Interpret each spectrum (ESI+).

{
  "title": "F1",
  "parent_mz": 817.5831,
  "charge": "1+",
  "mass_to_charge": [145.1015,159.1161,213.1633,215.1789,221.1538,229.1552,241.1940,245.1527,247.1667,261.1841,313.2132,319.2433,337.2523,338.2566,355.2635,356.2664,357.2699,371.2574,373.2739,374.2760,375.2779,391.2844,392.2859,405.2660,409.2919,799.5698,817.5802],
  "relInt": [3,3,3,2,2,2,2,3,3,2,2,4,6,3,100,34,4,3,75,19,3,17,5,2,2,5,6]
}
Ion formula C48H81O10+; adduct and structure open. Class: Steroids and steroid derivatives. RT = 4.7 min.
Chance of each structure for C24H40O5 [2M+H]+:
cholic acid, CC(CCC(=O)O)C1CCC2C3C(O)CC4CC(O)CCC4(C)C3CC(O)C12C: 0.30
none of these: 0.70
Peaks:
337.2523 = C24H33O+
355.2635 = C24H35O2+
373.2739 = C24H37O3+
391.2844 = C24H39O4+
799.5698 = C48H79O9+ (loss of H2O)
817.5802 = precursor

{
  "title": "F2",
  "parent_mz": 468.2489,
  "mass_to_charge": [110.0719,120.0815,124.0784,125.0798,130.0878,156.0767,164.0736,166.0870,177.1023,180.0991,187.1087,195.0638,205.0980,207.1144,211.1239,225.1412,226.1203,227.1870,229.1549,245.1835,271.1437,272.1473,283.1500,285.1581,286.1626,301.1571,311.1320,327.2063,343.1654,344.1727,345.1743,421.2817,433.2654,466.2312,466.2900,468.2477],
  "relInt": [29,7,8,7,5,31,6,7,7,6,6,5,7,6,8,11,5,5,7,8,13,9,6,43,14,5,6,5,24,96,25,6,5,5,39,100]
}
Unassigned. RT = 4.2 min

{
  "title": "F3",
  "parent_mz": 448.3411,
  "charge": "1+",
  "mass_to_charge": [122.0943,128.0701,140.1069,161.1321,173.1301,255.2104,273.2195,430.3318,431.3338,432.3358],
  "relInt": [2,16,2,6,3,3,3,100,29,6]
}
Ion formula C27H46NO4+; adduct and structure open. Class: Steroids and steroid derivatives. RT = 4.4 min.
Peaks:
128.0701 = C6H10NO2+
161.1321 = C12H17+
430.3318 = C27H44NO3+ (loss of H2O)

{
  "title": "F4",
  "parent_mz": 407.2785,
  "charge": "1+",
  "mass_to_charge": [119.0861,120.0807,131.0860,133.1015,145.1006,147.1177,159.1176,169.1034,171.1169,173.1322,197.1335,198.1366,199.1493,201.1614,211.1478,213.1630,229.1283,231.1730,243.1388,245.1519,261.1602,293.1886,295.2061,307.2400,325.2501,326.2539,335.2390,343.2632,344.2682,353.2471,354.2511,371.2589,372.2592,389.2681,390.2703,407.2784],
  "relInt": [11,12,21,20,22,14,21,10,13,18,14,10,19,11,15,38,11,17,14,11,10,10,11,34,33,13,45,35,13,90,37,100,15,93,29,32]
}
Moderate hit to 3-alpha-7-beta-12-keto, C1C(=O)C2(C)C(C(C)CCC(=O)O)CCC2C2C(O)CC3CC(O)CCC3(C)C12; C24H38O5 as [M+H]+. The formula is firmer than the structure. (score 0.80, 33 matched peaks). RT = 4.4 min.
Peaks:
119.0861 = C9H11+
131.0860 = C10H11+
133.1015 = C10H13+
145.1006 = C11H13+
147.1177 = C11H15+
159.1176 = C12H15+
171.1169 = C13H15+
173.1322 = C13H17+
211.1478 = C16H19+
213.1630 = C16H21+
231.1730 = C16H23O+
295.2061 = C21H27O+
343.2632 = C23H35O2+ (loss of CH2O2 + H2O)
353.2471 = C24H33O2+ (loss of 3 H2O)
371.2589 = C24H35O3+ (loss of 2 H2O)
389.2681 = C24H37O4+ (loss of H2O)
407.2784 = precursor

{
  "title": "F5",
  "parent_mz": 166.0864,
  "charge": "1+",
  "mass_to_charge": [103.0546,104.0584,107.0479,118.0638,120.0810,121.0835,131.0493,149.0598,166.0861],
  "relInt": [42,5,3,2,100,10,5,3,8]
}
[M+H]+ of Phenylalanine (C9H11NO2); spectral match. NC(Cc1ccccc1)C(=O)O. Compound class: Organic acids and derivatives / Carboxylic acids and derivatives. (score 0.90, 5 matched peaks). RT = 0.5 min.
Peaks:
103.0546 = C8H7+ (loss of CH5NO2)
120.0810 = C8H10N+ (loss of CH2O2)
131.0493 = C9H7O+ (loss of H2O + NH3)
166.0861 = precursor

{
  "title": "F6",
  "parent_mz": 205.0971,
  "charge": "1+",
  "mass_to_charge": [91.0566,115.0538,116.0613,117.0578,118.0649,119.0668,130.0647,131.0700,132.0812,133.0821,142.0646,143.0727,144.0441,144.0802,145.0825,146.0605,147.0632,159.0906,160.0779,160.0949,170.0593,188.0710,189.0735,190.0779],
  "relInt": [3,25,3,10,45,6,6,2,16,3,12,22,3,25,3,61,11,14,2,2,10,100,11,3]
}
Putatively Tryptophan (C11H12N2O2, [M+H]+): C(=O)(O)C(N)Cc1c[nH]c2ccccc12 No standard was run, so an isomer is possible. Compound class: Organoheterocyclic compounds / Indoles and derivatives. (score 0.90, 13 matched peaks). RT = 1.4 min.
Peaks:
115.0538 = C9H7+ (loss of C2H6N2O2)
117.0578 = C8H7N+•
118.0649 = C8H8N+ (*c1c[nH]c2ccccc12)
130.0647 = C9H8N+ indolylmethyl (quinolinium)
132.0812 = C9H10N+ (*Cc1c[nH]c2ccccc12)
142.0646 = C10H8N+ (loss of CH5NO2)
143.0727 = C10H9N+•
144.0802 = C10H10N+ (loss of CH3NO2)
146.0605 = C9H8NO+ (loss of C2H5NO)
159.0906 = C10H11N2+ tryptophan immonium
170.0593 = C11H8NO+ (loss of H2O + NH3)
188.0710 = C11H10NO2+ (loss of NH3)

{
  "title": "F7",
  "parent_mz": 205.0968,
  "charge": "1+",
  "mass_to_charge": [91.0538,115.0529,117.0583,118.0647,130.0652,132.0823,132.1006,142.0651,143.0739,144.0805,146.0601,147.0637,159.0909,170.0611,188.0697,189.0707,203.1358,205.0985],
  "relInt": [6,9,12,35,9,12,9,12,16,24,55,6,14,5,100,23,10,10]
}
Level 2: Tryptophan | C11H12N2O2 | [M+H]+ | OC(=O)C(N)Cc1c[nH]c2ccccc12 Stereochemistry is not determined. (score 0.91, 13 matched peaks). RT = 0.9 min.
Peaks:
91.0538 = C7H7+
118.0647 = C8H8N+ (*c1c[nH]c2ccccc12)
130.0652 = C9H8N+ indolylmethyl (quinolinium)
142.0651 = C10H8N+ (loss of CH5NO2)
144.0805 = C10H10N+ (loss of CH3NO2)
146.0601 = C9H8NO+ (loss of C2H5NO)
159.0909 = C10H11N2+ tryptophan immonium
188.0697 = C11H10NO2+ (loss of NH3)
205.0985 = precursor

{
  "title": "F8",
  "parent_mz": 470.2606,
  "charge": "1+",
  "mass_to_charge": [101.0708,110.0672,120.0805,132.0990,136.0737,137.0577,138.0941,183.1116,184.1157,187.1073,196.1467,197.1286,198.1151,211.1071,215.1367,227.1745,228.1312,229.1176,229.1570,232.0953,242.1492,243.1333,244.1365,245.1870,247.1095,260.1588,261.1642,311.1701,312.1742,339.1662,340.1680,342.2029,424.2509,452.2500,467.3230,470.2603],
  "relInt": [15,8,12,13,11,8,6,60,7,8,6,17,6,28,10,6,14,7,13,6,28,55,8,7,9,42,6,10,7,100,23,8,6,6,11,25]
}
C21H36N5O7+; most likely C21H35N5O7 as [M+H]+. No structure assigned. Class: Polypeptides. RT = 3.7 min.
Chance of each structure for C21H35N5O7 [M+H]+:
CC(C)CC(NC(=O)C(CCC(N)=O)NC(=O)C(NC(=O)C1CCC(=O)N1)C(C)C)C(=O)O (in silico): 0.12
CCC(C)C(NC(=O)C(CCC(N)=O)NC(=O)C(NC(=O)C1CCC(=O)N1)C(C)C)C(=O)O (in silico): 0.07
none of these: 0.81
Peaks:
101.0708 = C4H9N2O+
120.0805 = C8H10N+
187.1073 = C8H15N2O3+
197.1286 = C10H17N2O2+
211.1071 = C10H15N2O3+
227.1745 = C12H23N2O2+
228.1312 = C5H18N5O5+
229.1176 = C10H17N2O4+
229.1570 = C14H19N3+•
242.1492 = C11H20N3O3+
243.1333 = C11H19N2O4+
245.1870 = C12H25N2O3+
311.1701 = C14H23N4O4+
339.1662 = C15H23N4O5+
342.2029 = C16H28N3O5+
452.2500 = C21H34N5O6+ (loss of H2O)
470.2603 = precursor

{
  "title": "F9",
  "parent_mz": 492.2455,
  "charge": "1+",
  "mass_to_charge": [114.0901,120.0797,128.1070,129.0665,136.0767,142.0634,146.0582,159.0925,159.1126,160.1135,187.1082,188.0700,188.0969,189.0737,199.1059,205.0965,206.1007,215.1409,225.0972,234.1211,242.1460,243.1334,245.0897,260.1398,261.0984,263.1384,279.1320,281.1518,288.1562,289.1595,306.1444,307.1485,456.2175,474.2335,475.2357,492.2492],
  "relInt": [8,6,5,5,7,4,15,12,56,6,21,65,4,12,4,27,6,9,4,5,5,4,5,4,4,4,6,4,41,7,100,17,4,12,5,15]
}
C23H34N5O7+; most likely C23H33N5O7 as [M+H]+. No structure assigned. RT = 3.5 min.
Chance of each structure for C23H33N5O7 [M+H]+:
CC(C)C(NC(=O)C(N)CO)C(=O)NC(C(=O)NC(Cc1c[nH]c2ccccc12)C(=O)O)C(C)O (in silico): 0.18
none of these: 0.82
Peaks:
120.0797 = C8H10N+
128.1070 = C7H14NO+
129.0665 = C5H9N2O2+
159.0925 = C10H11N2+
159.1126 = C7H15N2O2+
187.1082 = C8H15N2O3+
188.0700 = C11H10NO2+
205.0965 = C11H13N2O2+
242.1460 = C6H20N5O5+
260.1398 = C14H18N3O2+
261.0984 = C12H13N4O3+
263.1384 = C14H19N2O3+
288.1562 = C12H22N3O5+
306.1444 = C15H20N3O4+
474.2335 = C23H32N5O6+ (loss of H2O)
492.2492 = precursor

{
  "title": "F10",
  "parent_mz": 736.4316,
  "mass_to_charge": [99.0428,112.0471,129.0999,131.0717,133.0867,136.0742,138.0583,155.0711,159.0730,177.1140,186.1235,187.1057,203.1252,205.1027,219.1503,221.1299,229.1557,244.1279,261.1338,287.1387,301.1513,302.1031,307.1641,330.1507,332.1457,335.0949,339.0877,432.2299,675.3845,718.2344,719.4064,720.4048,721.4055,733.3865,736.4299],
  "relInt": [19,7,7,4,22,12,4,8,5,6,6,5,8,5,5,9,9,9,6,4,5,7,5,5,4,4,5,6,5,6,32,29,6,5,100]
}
Unknown. RT = 3.8 min

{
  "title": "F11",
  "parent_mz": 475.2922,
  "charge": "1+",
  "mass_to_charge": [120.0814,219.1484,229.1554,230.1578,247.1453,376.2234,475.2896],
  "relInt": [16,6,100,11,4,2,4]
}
Ion formula C25H39N4O5+; adduct and structure open. RT = 4.0 min.
Peaks:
120.0814 = C8H10N+
219.1484 = C13H19N2O+
229.1554 = C11H21N2O3+
475.2896 = precursor

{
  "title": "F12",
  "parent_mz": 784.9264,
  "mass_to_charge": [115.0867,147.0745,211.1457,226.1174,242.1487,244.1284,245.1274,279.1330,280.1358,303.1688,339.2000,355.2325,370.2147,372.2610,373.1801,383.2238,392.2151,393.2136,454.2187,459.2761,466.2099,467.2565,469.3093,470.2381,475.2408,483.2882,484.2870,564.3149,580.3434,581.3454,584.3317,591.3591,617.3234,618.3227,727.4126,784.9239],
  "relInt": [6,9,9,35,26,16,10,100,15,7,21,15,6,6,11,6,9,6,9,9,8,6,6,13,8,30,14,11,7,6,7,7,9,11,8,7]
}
No confident match or formula. RT = 4.3 min

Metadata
Sample origin: Homo sapiens
MS platform: maXis
Study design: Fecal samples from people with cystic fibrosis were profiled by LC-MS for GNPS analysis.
Clinical group: cystic fibrosis
Material: feces
Dataset: CF Fecal study
Tags: cystic fibrosis, fecal
Repository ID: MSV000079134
